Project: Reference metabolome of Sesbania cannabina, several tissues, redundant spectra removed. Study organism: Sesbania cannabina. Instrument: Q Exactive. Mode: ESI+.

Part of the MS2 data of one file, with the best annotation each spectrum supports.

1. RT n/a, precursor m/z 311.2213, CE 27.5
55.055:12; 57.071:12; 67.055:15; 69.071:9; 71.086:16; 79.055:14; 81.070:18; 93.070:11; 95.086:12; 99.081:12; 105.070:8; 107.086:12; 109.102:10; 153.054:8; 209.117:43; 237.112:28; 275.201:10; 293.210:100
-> The ion is C18H31O4+. (p = 0.99).
Assigned peaks: 55.055: C4H7+ | 57.071: C4H9+ | 67.055: C5H7+ | 69.071: C5H9+ | 71.086: C5H11+ | 79.055: C6H7+ | 81.070: C6H9+ | 93.070: C7H9+ | 95.086: C7H11+ | 99.081: C6H11O+ | 105.070: C8H9+ | 107.086: C8H11+ | 109.102: C8H13+ | 153.054: C8H9O3+ loss of C10H22O | 209.117: C12H17O3+ loss of C6H14O | 275.201: C18H27O2+ loss of 2 H2O | 293.210: C18H29O3+ loss of H2O

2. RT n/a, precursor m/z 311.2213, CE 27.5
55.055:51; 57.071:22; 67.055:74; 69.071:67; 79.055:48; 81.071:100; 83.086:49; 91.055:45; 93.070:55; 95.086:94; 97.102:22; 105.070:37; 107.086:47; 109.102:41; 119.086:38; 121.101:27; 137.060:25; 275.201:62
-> The ion is C18H31O4+. (p = 1.00).
Assigned peaks: 55.055: C4H7+ | 57.071: C4H9+ | 67.055: C5H7+ | 69.071: C5H9+ | 79.055: C6H7+ | 81.071: C6H9+ | 83.086: C6H11+ | 91.055: C7H7+ | 93.070: C7H9+ | 95.086: C7H11+ | 97.102: C7H13+ | 105.070: C8H9+ | 107.086: C8H11+ | 109.102: C8H13+ | 119.086: C9H11+ loss of C9H20O4 | 121.101: C9H13+ loss of C9H18O4 | 137.060: C8H9O2+ loss of C10H22O2 | 275.201: C18H27O2+ loss of 2 H2O

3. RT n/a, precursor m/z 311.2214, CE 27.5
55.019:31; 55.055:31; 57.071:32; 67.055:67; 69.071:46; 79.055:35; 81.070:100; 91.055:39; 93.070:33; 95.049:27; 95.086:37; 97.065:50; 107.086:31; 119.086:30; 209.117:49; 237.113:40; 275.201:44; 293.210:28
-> The ion is C18H31O4+. (p = 1.00).
Assigned peaks: 55.019: C3H3O+ | 55.055: C4H7+ | 57.071: C4H9+ | 67.055: C5H7+ | 69.071: C5H9+ | 79.055: C6H7+ | 81.070: C6H9+ | 91.055: C7H7+ | 93.070: C7H9+ | 95.049: C6H7O+ | 95.086: C7H11+ | 97.065: C6H9O+ | 107.086: C8H11+ | 119.086: C9H11+ loss of C9H20O4 | 209.117: C12H17O3+ loss of C6H14O | 275.201: C18H27O2+ loss of 2 H2O

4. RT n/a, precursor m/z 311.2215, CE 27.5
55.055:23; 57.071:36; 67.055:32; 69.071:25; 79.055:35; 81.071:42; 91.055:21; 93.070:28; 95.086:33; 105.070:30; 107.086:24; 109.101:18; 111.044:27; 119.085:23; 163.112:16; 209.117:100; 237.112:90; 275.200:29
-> The ion is C18H31O4+. (p = 1.00).
Assigned peaks: 55.055: C4H7+ | 57.071: C4H9+ | 67.055: C5H7+ | 69.071: C5H9+ | 79.055: C6H7+ | 81.071: C6H9+ | 91.055: C7H7+ | 93.070: C7H9+ | 95.086: C7H11+ | 105.070: C8H9+ | 107.086: C8H11+ | 109.101: C8H13+ | 111.044: C6H7O2+ | 119.085: C9H11+ loss of C9H20O4 | 163.112: C11H15O+ loss of C7H16O3 | 209.117: C12H17O3+ loss of C6H14O | 275.200: C18H27O2+ loss of 2 H2O

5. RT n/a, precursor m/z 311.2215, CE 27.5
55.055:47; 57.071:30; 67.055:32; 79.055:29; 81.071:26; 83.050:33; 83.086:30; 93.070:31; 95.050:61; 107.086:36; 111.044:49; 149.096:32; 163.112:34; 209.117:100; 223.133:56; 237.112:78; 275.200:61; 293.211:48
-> The ion is C18H31O4+. (p = 0.99).
Assigned peaks: 55.055: C4H7+ | 57.071: C4H9+ | 67.055: C5H7+ | 79.055: C6H7+ | 81.071: C6H9+ | 83.050: C5H7O+ | 83.086: C6H11+ | 93.070: C7H9+ | 95.050: C6H7O+ | 107.086: C8H11+ | 111.044: C6H7O2+ | 149.096: C10H13O+ loss of C8H18O3 | 163.112: C11H15O+ loss of C7H16O3 | 209.117: C12H17O3+ loss of C6H14O | 223.133: C13H19O3+ loss of C5H12O | 275.200: C18H27O2+ loss of 2 H2O | 293.211: C18H29O3+ loss of H2O

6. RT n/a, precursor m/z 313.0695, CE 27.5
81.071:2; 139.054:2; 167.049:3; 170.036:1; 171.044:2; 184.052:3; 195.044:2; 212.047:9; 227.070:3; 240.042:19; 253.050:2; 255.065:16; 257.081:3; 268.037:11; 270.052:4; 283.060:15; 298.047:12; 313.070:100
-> Likely formula C17H12O6 ([M+H]+, ion C17H13O6+). (p = 0.99).
Chance of each structure for C17H12O6 [M+H]+: fujikinetin, COc1cc2c(=O)c(-c3ccc4c(c3)OCO4)coc2cc1O: 0.11 | something else: 0.89
Assigned peaks: 139.054: C11H7+ loss of C6H6O6 | 167.049: C12H7O+ loss of C5H6O5 | 171.044: C11H7O2+ loss of C6H6O4 | 184.052: C12H8O2+• | 195.044: C13H7O2+ loss of C4H6O4 | 212.047: C13H8O3+• | 227.070: C14H11O3+ loss of C3H2O3 | 240.042: C14H8O4+• | 253.050: C15H9O4+ loss of C2H4O2 | 255.065: C15H11O4+ loss of C2H2O2 | 257.081: C15H13O4+ loss of C2O2 | 268.037: C15H8O5+• | 270.052: C15H10O5+• | 283.060: C16H11O5+ loss of CH2O | 298.047: C16H10O6+• | 313.070: C17H13O6+ precursor

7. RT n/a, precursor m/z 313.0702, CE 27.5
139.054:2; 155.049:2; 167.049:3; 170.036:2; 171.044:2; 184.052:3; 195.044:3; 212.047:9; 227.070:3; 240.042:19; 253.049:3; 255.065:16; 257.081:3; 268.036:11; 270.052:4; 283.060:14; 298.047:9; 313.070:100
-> Likely formula C17H12O6 ([M+H]+, ion C17H13O6+). (p = 0.99).
Chance of each structure for C17H12O6 [M+H]+: fujikinetin, COc1cc2c(=O)c(-c3ccc4c(c3)OCO4)coc2cc1O: 0.11 | something else: 0.89
Assigned peaks: 139.054: C11H7+ loss of C6H6O6 | 155.049: C11H7O+ loss of C6H6O5 | 167.049: C12H7O+ loss of C5H6O5 | 171.044: C11H7O2+ loss of C6H6O4 | 184.052: C12H8O2+• | 195.044: C13H7O2+ loss of C4H6O4 | 212.047: C13H8O3+• | 227.070: C14H11O3+ loss of C3H2O3 | 240.042: C14H8O4+• | 253.049: C15H9O4+ loss of C2H4O2 | 255.065: C15H11O4+ loss of C2H2O2 | 257.081: C15H13O4+ loss of C2O2 | 268.036: C15H8O5+• | 270.052: C15H10O5+• | 283.060: C16H11O5+ loss of CH2O | 298.047: C16H10O6+• | 313.070: C17H13O6+ precursor

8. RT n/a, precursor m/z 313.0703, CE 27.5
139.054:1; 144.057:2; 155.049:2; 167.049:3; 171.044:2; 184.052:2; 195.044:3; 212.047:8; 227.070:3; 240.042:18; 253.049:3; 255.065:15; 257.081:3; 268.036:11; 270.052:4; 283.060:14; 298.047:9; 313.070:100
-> Likely formula C17H12O6 ([M+H]+, ion C17H13O6+). Likely class: Isoflavonoids. (p = 0.99).
Chance of each structure for C17H12O6 [M+H]+: fujikinetin, COc1cc2c(=O)c(-c3ccc4c(c3)OCO4)coc2cc1O: 0.11 | something else: 0.89
Assigned peaks: 139.054: C11H7+ loss of C6H6O6 | 155.049: C11H7O+ loss of C6H6O5 | 167.049: C12H7O+ loss of C5H6O5 | 171.044: C11H7O2+ loss of C6H6O4 | 184.052: C12H8O2+• | 195.044: C13H7O2+ loss of C4H6O4 | 212.047: C13H8O3+• | 227.070: C14H11O3+ loss of C3H2O3 | 240.042: C14H8O4+• | 253.049: C15H9O4+ loss of C2H4O2 | 255.065: C15H11O4+ loss of C2H2O2 | 257.081: C15H13O4+ loss of C2O2 | 268.036: C15H8O5+• | 270.052: C15H10O5+• | 283.060: C16H11O5+ loss of CH2O | 298.047: C16H10O6+• | 313.070: C17H13O6+ precursor

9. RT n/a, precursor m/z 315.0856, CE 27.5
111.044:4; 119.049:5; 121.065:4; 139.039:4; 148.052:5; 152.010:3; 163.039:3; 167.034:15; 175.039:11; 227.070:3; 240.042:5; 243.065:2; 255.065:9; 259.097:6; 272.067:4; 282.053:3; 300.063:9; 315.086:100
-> Likely formula C17H14O6 ([M+H]+, ion C17H15O6+). (p = 0.99).
Assigned peaks: 111.044: C6H7O2+ | 119.049: C8H7O+ loss of C9H8O5 | 121.065: C8H9O+ loss of C9H6O5 | 139.039: C7H7O3+ loss of C10H8O3 | 148.052: C9H8O2+• | 152.010: C7H4O4+• | 163.039: C9H7O3+ loss of C8H8O3 | 167.034: C8H7O4+ loss of C9H8O2 | 175.039: C10H7O3+ loss of C7H8O3 | 227.070: C14H11O3+ loss of C3H4O3 | 240.042: C14H8O4+• | 243.065: C14H11O4+ loss of C3H4O2 | 255.065: C15H11O4+ loss of C2H4O2 | 259.097: C15H15O4+ loss of C2O2 | 272.067: C15H12O5+• | 282.053: C16H10O5+• | 300.063: C16H12O6+• | 315.086: C17H15O6+ precursor

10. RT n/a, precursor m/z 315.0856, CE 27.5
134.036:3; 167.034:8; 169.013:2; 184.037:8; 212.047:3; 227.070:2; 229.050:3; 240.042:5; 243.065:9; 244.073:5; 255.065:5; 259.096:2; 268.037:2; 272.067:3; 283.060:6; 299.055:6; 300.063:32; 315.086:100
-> Likely formula C17H14O6 ([M+H]+, ion C17H15O6+). Likely class: Isoflavonoids. (p = 0.95).
Assigned peaks: 167.034: C8H7O4+ loss of C9H8O2 | 169.013: C7H5O5+ loss of C10H10O | 184.037: C8H8O5+• | 212.047: C13H8O3+• | 227.070: C14H11O3+ loss of C3H4O3 | 229.050: C13H9O4+ loss of C4H6O2 | 240.042: C14H8O4+• | 243.065: C14H11O4+ loss of C3H4O2 | 244.073: C14H12O4+• | 255.065: C15H11O4+ loss of C2H4O2 | 259.096: C15H15O4+ loss of C2O2 | 283.060: C16H11O5+ loss of CH4O | 299.055: C16H11O6+ loss of CH4 | 300.063: C16H12O6+• | 315.086: C17H15O6+ precursor

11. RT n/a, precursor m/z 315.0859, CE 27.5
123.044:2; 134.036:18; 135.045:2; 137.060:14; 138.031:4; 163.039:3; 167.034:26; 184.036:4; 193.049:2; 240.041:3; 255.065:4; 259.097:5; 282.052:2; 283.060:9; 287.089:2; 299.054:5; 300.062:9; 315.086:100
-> Likely formula C17H14O6 ([M+H]+, ion C17H15O6+). (p = 1.00).
Assigned peaks: 123.044: C7H7O2+ loss of C10H8O4 | 134.036: C8H6O2+• | 135.045: C8H7O2+ loss of C9H8O4 | 137.060: C8H9O2+ loss of C9H6O4 | 138.031: C7H6O3+• | 163.039: C9H7O3+ loss of C8H8O3 | 167.034: C8H7O4+ loss of C9H8O2 | 184.036: C8H8O5+• | 193.049: C10H9O4+ loss of C7H6O2 | 240.041: C14H8O4+• | 255.065: C15H11O4+ loss of C2H4O2 | 259.097: C15H15O4+ loss of C2O2 | 283.060: C16H11O5+ loss of CH4O | 299.054: C16H11O6+ loss of CH4 | 300.062: C16H12O6+• | 315.086: C17H15O6+ precursor

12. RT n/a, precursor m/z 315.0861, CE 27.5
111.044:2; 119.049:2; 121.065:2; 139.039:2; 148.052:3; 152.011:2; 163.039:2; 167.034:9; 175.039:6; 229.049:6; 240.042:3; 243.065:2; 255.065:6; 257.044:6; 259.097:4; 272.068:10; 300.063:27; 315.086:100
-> Likely formula C17H14O6 ([M+H]+, ion C17H15O6+). (p = 0.99).
Assigned peaks: 111.044: C6H7O2+ | 119.049: C8H7O+ loss of C9H8O5 | 121.065: C8H9O+ loss of C9H6O5 | 139.039: C7H7O3+ loss of C10H8O3 | 148.052: C9H8O2+• | 163.039: C9H7O3+ loss of C8H8O3 | 167.034: C8H7O4+ loss of C9H8O2 | 175.039: C10H7O3+ loss of C7H8O3 | 229.049: C13H9O4+ loss of C4H6O2 | 243.065: C14H11O4+ loss of C3H4O2 | 255.065: C15H11O4+ loss of C2H4O2 | 257.044: C14H9O5+ loss of C3H6O | 259.097: C15H15O4+ loss of C2O2 | 272.068: C15H12O5+• | 300.063: C16H12O6+• | 315.086: C17H15O6+ precursor

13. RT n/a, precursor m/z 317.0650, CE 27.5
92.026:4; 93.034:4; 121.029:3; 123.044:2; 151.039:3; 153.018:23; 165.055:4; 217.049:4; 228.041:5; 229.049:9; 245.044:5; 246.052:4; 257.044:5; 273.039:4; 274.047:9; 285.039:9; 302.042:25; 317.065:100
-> The ion is C16H13O7+. (p = 1.00).
Assigned peaks: 92.026: C6H4O+• | 93.034: C6H5O+ | 121.029: C7H5O2+ loss of C9H8O5 | 123.044: C7H7O2+ loss of C9H6O5 | 151.039: C8H7O3+ loss of C8H6O4 | 153.018: C7H5O4+ loss of C9H8O3 | 165.055: C9H9O3+ loss of C7H4O4 | 217.049: C12H9O4+ loss of C4H4O3 | 228.041: C13H8O4+• | 229.049: C13H9O4+ loss of C3H4O3 | 245.044: C13H9O5+ loss of C3H4O2 | 246.052: C13H10O5+• | 257.044: C14H9O5+ loss of C2H4O2 | 273.039: C14H9O6+ loss of C2H4O | 274.047: C14H10O6+• | 285.039: C15H9O6+ loss of CH4O | 302.042: C15H10O7+• | 317.065: C16H13O7+ precursor

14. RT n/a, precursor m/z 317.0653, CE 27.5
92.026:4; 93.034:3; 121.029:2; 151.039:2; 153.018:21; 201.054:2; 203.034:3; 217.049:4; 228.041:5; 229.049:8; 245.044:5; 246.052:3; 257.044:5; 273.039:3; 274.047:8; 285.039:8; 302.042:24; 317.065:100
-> The ion is C16H13O7+. Likely class: Flavonoids. (p = 1.00).
Assigned peaks: 92.026: C6H4O+• | 93.034: C6H5O+ | 121.029: C7H5O2+ loss of C9H8O5 | 151.039: C8H7O3+ loss of C8H6O4 | 153.018: C7H5O4+ loss of C9H8O3 | 201.054: C12H9O3+ loss of C4H4O4 | 203.034: C11H7O4+ loss of C5H6O3 | 217.049: C12H9O4+ loss of C4H4O3 | 228.041: C13H8O4+• | 229.049: C13H9O4+ loss of C3H4O3 | 245.044: C13H9O5+ loss of C3H4O2 | 246.052: C13H10O5+• | 257.044: C14H9O5+ loss of C2H4O2 | 273.039: C14H9O6+ loss of C2H4O | 274.047: C14H10O6+• | 285.039: C15H9O6+ loss of CH4O | 302.042: C15H10O7+• | 317.065: C16H13O7+ precursor

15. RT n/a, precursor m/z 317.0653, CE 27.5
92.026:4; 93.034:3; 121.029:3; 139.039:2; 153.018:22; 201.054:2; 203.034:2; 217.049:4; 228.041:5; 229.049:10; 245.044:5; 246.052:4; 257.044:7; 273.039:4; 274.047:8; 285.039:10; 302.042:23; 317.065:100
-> The ion is C16H13O7+. Likely class: Flavonoids. (p = 1.00).
Assigned peaks: 92.026: C6H4O+• | 93.034: C6H5O+ | 121.029: C7H5O2+ loss of C9H8O5 | 139.039: C7H7O3+ loss of C9H6O4 | 153.018: C7H5O4+ loss of C9H8O3 | 201.054: C12H9O3+ loss of C4H4O4 | 203.034: C11H7O4+ loss of C5H6O3 | 217.049: C12H9O4+ loss of C4H4O3 | 228.041: C13H8O4+• | 229.049: C13H9O4+ loss of C3H4O3 | 245.044: C13H9O5+ loss of C3H4O2 | 246.052: C13H10O5+• | 257.044: C14H9O5+ loss of C2H4O2 | 273.039: C14H9O6+ loss of C2H4O | 274.047: C14H10O6+• | 285.039: C15H9O6+ loss of CH4O | 302.042: C15H10O7+• | 317.065: C16H13O7+ precursor

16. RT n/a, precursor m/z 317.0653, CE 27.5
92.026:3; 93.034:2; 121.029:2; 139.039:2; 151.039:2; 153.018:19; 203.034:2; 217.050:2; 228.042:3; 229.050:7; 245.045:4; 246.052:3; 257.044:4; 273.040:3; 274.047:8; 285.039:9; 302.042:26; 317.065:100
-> The ion is C16H13O7+. Likely class: Flavonoids. (p = 1.00).
Assigned peaks: 92.026: C6H4O+• | 93.034: C6H5O+ | 121.029: C7H5O2+ loss of C9H8O5 | 139.039: C7H7O3+ loss of C9H6O4 | 151.039: C8H7O3+ loss of C8H6O4 | 153.018: C7H5O4+ loss of C9H8O3 | 203.034: C11H7O4+ loss of C5H6O3 | 217.050: C12H9O4+ loss of C4H4O3 | 228.042: C13H8O4+• | 229.050: C13H9O4+ loss of C3H4O3 | 245.045: C13H9O5+ loss of C3H4O2 | 246.052: C13H10O5+• | 257.044: C14H9O5+ loss of C2H4O2 | 273.040: C14H9O6+ loss of C2H4O | 274.047: C14H10O6+• | 285.039: C15H9O6+ loss of CH4O | 302.042: C15H10O7+• | 317.065: C16H13O7+ precursor

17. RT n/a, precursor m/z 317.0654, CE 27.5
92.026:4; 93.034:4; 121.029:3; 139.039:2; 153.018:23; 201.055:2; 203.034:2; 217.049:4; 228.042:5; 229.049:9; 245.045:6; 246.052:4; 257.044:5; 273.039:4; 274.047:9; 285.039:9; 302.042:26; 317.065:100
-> The ion is C16H13O7+. Likely class: Flavonoids. (p = 1.00).
Assigned peaks: 92.026: C6H4O+• | 93.034: C6H5O+ | 121.029: C7H5O2+ loss of C9H8O5 | 139.039: C7H7O3+ loss of C9H6O4 | 153.018: C7H5O4+ loss of C9H8O3 | 201.055: C12H9O3+ loss of C4H4O4 | 203.034: C11H7O4+ loss of C5H6O3 | 217.049: C12H9O4+ loss of C4H4O3 | 228.042: C13H8O4+• | 229.049: C13H9O4+ loss of C3H4O3 | 245.045: C13H9O5+ loss of C3H4O2 | 246.052: C13H10O5+• | 257.044: C14H9O5+ loss of C2H4O2 | 273.039: C14H9O6+ loss of C2H4O | 274.047: C14H10O6+• | 285.039: C15H9O6+ loss of CH4O | 302.042: C15H10O7+• | 317.065: C16H13O7+ precursor

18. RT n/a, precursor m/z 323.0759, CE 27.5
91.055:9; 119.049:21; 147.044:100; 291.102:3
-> The ion is C15H15O8+. (p = 0.98).
Chance of each structure for C15H14O8 [M+H]+: O=C(C=Cc1ccc(O)cc1)OC1=C(O)C(C(O)CO)OC1=O: 0.08 | O=C(C=Cc1ccc(O)cc1)OC1=C(O)C(=O)OC1C(O)CO: 0.05 | something else: 0.87
Assigned peaks: 91.055: C7H7+ | 119.049: C8H7O+ | 147.044: C9H7O2+ loss of C6H8O6

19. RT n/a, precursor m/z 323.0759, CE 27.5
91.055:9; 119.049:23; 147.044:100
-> The ion is C15H15O8+. (p = 0.98).
Chance of each structure for C15H14O8 [M+H]+: O=C(C=Cc1ccc(O)cc1)OC1=C(O)C(C(O)CO)OC1=O: 0.08 | O=C(C=Cc1ccc(O)cc1)OC1=C(O)C(=O)OC1C(O)CO: 0.05 | something else: 0.87
Assigned peaks: 91.055: C7H7+ | 119.049: C8H7O+ | 147.044: C9H7O2+ loss of C6H8O6

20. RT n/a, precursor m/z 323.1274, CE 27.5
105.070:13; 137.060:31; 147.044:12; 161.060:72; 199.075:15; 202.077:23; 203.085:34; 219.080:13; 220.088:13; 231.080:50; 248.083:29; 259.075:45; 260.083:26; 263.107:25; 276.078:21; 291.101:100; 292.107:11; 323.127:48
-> The ion is C20H19O4+. (p = 1.00).
Assigned peaks: 105.070: C8H9+ | 137.060: C8H9O2+ loss of C12H10O2 | 147.044: C9H7O2+ loss of C11H12O2 | 161.060: C10H9O2+ loss of C10H10O2 | 199.075: C13H11O2+ loss of C7H8O2 | 202.077: C16H10+• | 203.085: C16H11+ loss of C4H8O4 | 219.080: C16H11O+ loss of C4H8O3 | 220.088: C16H12O+• | 231.080: C17H11O+ loss of C3H8O3 | 248.083: C17H12O2+• | 259.075: C18H11O2+ loss of C2H8O2 | 260.083: C18H12O2+• | 263.107: C18H15O2+ loss of C2H4O2 | 276.078: C18H12O3+• | 291.101: C19H15O3+ loss of CH4O | 323.127: C20H19O4+ precursor

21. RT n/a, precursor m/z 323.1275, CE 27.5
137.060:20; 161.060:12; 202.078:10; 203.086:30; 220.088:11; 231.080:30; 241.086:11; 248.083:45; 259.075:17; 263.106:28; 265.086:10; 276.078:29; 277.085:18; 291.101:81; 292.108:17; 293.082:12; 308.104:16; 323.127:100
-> The ion is C20H19O4+. (p = 1.00).
Assigned peaks: 137.060: C8H9O2+ loss of C12H10O2 | 161.060: C10H9O2+ loss of C10H10O2 | 202.078: C16H10+• | 203.086: C16H11+ loss of C4H8O4 | 220.088: C16H12O+• | 231.080: C17H11O+ loss of C3H8O3 | 241.086: C15H13O3+ loss of C5H6O | 248.083: C17H12O2+• | 259.075: C18H11O2+ loss of C2H8O2 | 263.106: C18H15O2+ loss of C2H4O2 | 265.086: C17H13O3+ loss of C3H6O | 276.078: C18H12O3+• | 277.085: C18H13O3+ loss of C2H6O | 291.101: C19H15O3+ loss of CH4O | 293.082: C18H13O4+ loss of C2H6 | 308.104: C19H16O4+• | 323.127: C20H19O4+ precursor

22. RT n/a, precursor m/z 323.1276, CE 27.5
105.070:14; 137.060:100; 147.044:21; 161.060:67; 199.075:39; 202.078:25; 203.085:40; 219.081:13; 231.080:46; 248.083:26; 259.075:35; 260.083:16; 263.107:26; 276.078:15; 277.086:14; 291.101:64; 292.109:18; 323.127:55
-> The ion is C20H19O4+. (p = 1.00).
Assigned peaks: 105.070: C8H9+ | 137.060: C8H9O2+ loss of C12H10O2 | 147.044: C9H7O2+ loss of C11H12O2 | 161.060: C10H9O2+ loss of C10H10O2 | 199.075: C13H11O2+ loss of C7H8O2 | 202.078: C16H10+• | 203.085: C16H11+ loss of C4H8O4 | 219.081: C16H11O+ loss of C4H8O3 | 231.080: C17H11O+ loss of C3H8O3 | 248.083: C17H12O2+• | 259.075: C18H11O2+ loss of C2H8O2 | 260.083: C18H12O2+• | 263.107: C18H15O2+ loss of C2H4O2 | 276.078: C18H12O3+• | 277.086: C18H13O3+ loss of C2H6O | 291.101: C19H15O3+ loss of CH4O | 292.109: C19H16O3+• | 323.127: C20H19O4+ precursor

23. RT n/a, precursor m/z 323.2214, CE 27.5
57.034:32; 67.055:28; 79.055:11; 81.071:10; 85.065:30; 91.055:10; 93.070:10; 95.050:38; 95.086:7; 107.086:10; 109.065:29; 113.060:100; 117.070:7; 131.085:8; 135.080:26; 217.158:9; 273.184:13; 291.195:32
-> The ion is C19H31O4+. (p = 0.99).
Assigned peaks: 57.034: C3H5O+ | 67.055: C5H7+ | 79.055: C6H7+ | 81.071: C6H9+ | 85.065: C5H9O+ | 91.055: C7H7+ | 93.070: C7H9+ | 95.050: C6H7O+ | 95.086: C7H11+ | 107.086: C8H11+ | 109.065: C7H9O+ | 113.060: C6H9O2+ | 117.070: C9H9+ | 131.085: C10H11+ loss of C9H20O4 | 135.080: C9H11O+ loss of C10H20O3 | 217.158: C15H21O+ loss of C4H10O3 | 291.195: C18H27O3+ loss of CH4O

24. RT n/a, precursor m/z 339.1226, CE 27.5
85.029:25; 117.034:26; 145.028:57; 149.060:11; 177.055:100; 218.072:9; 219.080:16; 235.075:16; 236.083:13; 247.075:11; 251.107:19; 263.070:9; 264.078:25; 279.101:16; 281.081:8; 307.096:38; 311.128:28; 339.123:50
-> The ion is C20H19O5+. (p = 1.00).
Assigned peaks: 85.029: C4H5O2+ | 117.034: C8H5O+ | 145.028: C9H5O2+ loss of C11H14O3 | 149.060: C9H9O2+ loss of C11H10O3 | 177.055: C10H9O3+ loss of C10H10O2 | 219.080: C16H11O+ loss of C4H8O4 | 235.075: C16H11O2+ loss of C4H8O3 | 236.083: C16H12O2+• | 247.075: C17H11O2+ loss of C3H8O3 | 251.107: C17H15O2+ loss of C3H4O3 | 263.070: C17H11O3+ loss of C3H8O2 | 264.078: C17H12O3+• | 279.101: C18H15O3+ loss of C2H4O2 | 281.081: C17H13O4+ loss of C3H6O | 307.096: C19H15O4+ loss of CH4O | 311.128: C19H19O4+ loss of CO | 339.123: C20H19O5+ precursor

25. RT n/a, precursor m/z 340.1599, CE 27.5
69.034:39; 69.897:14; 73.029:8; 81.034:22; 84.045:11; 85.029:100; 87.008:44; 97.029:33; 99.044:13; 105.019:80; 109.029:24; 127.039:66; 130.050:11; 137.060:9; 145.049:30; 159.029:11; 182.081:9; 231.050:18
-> Likely formula C13H22O9 ([M+NH4]+, ion C13H26NO9+). (p = 0.96).
Chance of each structure for C13H22O9 [M+NH4]+: CCCCOC1OC(COC(=O)CC(=O)O)C(O)C(O)C1O (in silico): 0.11 | CC(C)COC1OC(COC(=O)CC(=O)O)C(O)C(O)C1O (in silico): 0.03 | something else: 0.86
Assigned peaks: 69.034: C4H5O+ | 73.029: C3H5O2+ | 81.034: C5H5O+ | 85.029: C4H5O2+ | 87.008: C3H3O3+ | 97.029: C5H5O2+ | 99.044: C5H7O2+ | 105.019: C3H5O4+ | 109.029: C6H5O2+ | 127.039: C6H7O3+ | 137.060: C8H9O2+ | 145.049: C6H9O4+ loss of C7H17NO5 | 159.029: C6H7O5+ loss of C7H19NO4 | 182.081: C9H12NO3+ loss of C4H14O6

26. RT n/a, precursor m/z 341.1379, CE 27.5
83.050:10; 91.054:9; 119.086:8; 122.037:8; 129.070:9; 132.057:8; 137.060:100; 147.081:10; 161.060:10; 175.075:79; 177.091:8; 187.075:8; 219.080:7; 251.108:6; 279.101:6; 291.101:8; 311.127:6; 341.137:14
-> The ion is C20H21O5+. (p = 1.00).
Assigned peaks: 83.050: C5H7O+ | 91.054: C7H7+ | 119.086: C9H11+ | 129.070: C10H9+ | 137.060: C8H9O2+ | 147.081: C10H11O+ loss of C10H10O4 | 161.060: C10H9O2+ loss of C10H12O3 | 175.075: C11H11O2+ loss of C9H10O3 | 177.091: C11H13O2+ loss of C9H8O3 | 187.075: C12H11O2+ loss of C8H10O3 | 219.080: C16H11O+ loss of C4H10O4 | 251.108: C17H15O2+ loss of C3H6O3 | 279.101: C18H15O3+ loss of C2H6O2 | 341.137: C20H21O5+ precursor

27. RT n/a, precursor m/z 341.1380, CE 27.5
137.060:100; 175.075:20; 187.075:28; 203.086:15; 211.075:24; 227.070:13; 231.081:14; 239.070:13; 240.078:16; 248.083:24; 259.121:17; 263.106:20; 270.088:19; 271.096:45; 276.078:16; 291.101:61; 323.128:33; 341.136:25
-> The ion is C20H21O5+. (p = 1.00).
Assigned peaks: 137.060: C8H9O2+ | 175.075: C11H11O2+ loss of C9H10O3 | 187.075: C12H11O2+ loss of C8H10O3 | 203.086: C16H11+ loss of C4H10O5 | 211.075: C14H11O2+ loss of C6H10O3 | 227.070: C14H11O3+ loss of C6H10O2 | 231.081: C17H11O+ loss of C3H10O4 | 239.070: C15H11O3+ loss of C5H10O2 | 240.078: C15H12O3+• | 248.083: C17H12O2+• | 263.106: C18H15O2+ loss of C2H6O3 | 270.088: C16H14O4+• | 271.096: C16H15O4+ loss of C4H6O | 276.078: C18H12O3+• | 291.101: C19H15O3+ loss of CH6O2 | 323.128: C20H19O4+ loss of H2O | 341.136: C20H21O5+ precursor

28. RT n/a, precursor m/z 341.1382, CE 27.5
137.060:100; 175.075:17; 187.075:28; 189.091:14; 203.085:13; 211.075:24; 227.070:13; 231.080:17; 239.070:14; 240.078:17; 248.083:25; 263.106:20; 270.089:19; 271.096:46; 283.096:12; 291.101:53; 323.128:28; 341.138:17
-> The ion is C20H21O5+. (p = 1.00).
Assigned peaks: 137.060: C8H9O2+ | 175.075: C11H11O2+ loss of C9H10O3 | 187.075: C12H11O2+ loss of C8H10O3 | 189.091: C12H13O2+ loss of C8H8O3 | 203.085: C16H11+ loss of C4H10O5 | 211.075: C14H11O2+ loss of C6H10O3 | 227.070: C14H11O3+ loss of C6H10O2 | 231.080: C17H11O+ loss of C3H10O4 | 239.070: C15H11O3+ loss of C5H10O2 | 240.078: C15H12O3+• | 248.083: C17H12O2+• | 263.106: C18H15O2+ loss of C2H6O3 | 270.089: C16H14O4+• | 271.096: C16H15O4+ loss of C4H6O | 283.096: C17H15O4+ loss of C3H6O | 291.101: C19H15O3+ loss of CH6O2 | 323.128: C20H19O4+ loss of H2O | 341.138: C20H21O5+ precursor

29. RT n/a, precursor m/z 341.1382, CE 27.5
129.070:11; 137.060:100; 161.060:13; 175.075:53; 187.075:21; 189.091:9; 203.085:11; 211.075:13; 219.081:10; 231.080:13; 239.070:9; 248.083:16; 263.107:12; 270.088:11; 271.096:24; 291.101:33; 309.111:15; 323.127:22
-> The ion is C20H21O5+. (p = 1.00).
Assigned peaks: 129.070: C10H9+ | 137.060: C8H9O2+ | 161.060: C10H9O2+ loss of C10H12O3 | 175.075: C11H11O2+ loss of C9H10O3 | 187.075: C12H11O2+ loss of C8H10O3 | 189.091: C12H13O2+ loss of C8H8O3 | 203.085: C16H11+ loss of C4H10O5 | 211.075: C14H11O2+ loss of C6H10O3 | 219.081: C16H11O+ loss of C4H10O4 | 231.080: C17H11O+ loss of C3H10O4 | 239.070: C15H11O3+ loss of C5H10O2 | 248.083: C17H12O2+• | 263.107: C18H15O2+ loss of C2H6O3 | 270.088: C16H14O4+• | 271.096: C16H15O4+ loss of C4H6O | 291.101: C19H15O3+ loss of CH6O2 | 309.111: C19H17O4+ loss of CH4O | 323.127: C20H19O4+ loss of H2O
